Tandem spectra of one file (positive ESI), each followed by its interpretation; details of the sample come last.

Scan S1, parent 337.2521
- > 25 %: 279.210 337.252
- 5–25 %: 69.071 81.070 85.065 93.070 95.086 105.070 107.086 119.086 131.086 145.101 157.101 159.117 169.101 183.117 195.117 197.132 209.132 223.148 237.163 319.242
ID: The ion is C24H33O+. Collision energy 27.5.

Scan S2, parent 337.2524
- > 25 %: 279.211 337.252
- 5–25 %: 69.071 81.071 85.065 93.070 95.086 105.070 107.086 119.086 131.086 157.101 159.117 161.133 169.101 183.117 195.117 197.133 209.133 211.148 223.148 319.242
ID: The ion is C24H33O+. Collision energy 27.5.

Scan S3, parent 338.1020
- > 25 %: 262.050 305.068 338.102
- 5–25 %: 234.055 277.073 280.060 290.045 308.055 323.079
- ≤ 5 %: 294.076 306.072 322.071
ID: Ion C19H16NO5+, likely [M+H]+ of C19H15NO5; structure open. Collision energy 27.5.
Candidates for C19H15NO5 [M+H]+, with the chance of each: Ouregidione, COc1c(OC)c(OC)c2c3c(cc4ccccc42)NC(=O)C(=O)c13, p=0.08; Grandirubrine, COc1c(OC)c2c3c(nccc3c1OC)-c1cc(=O)c(O)ccc1-2, p=0.04; something else, p=0.88

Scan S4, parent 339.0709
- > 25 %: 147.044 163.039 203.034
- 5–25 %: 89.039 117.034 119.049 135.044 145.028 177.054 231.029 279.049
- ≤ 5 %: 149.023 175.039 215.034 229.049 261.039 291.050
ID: Ion C15H15O9+, likely [M+H]+ of C15H14O9; structure open. Collision energy 27.5.

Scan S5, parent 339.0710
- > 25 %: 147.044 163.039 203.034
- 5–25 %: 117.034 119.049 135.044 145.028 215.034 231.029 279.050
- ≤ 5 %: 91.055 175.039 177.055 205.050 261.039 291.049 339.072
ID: The ion is C15H15O9+. Collision energy 27.5.

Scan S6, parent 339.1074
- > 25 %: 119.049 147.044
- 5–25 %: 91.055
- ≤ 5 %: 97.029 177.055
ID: The ion is C16H19O8+. Collision energy 27.5.

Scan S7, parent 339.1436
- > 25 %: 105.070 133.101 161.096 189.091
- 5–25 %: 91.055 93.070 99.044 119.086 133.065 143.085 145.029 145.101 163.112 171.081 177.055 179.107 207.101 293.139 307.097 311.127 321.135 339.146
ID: Ion C17H23O7+, likely [M+H]+ of C17H22O7; structure open. Collision energy 27.5.

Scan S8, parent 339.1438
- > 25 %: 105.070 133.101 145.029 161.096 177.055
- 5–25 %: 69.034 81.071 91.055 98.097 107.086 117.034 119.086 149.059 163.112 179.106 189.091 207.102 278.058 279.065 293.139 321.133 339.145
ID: Ion C17H23O7+, likely [M+H]+ of C17H22O7; structure open. Collision energy 27.5.

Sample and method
Study organism: Liriodendron chinense
MS platform: Q Exactive
Title: Reference metabolome of Liriodendron chinense, several tissues, redundant spectra removed
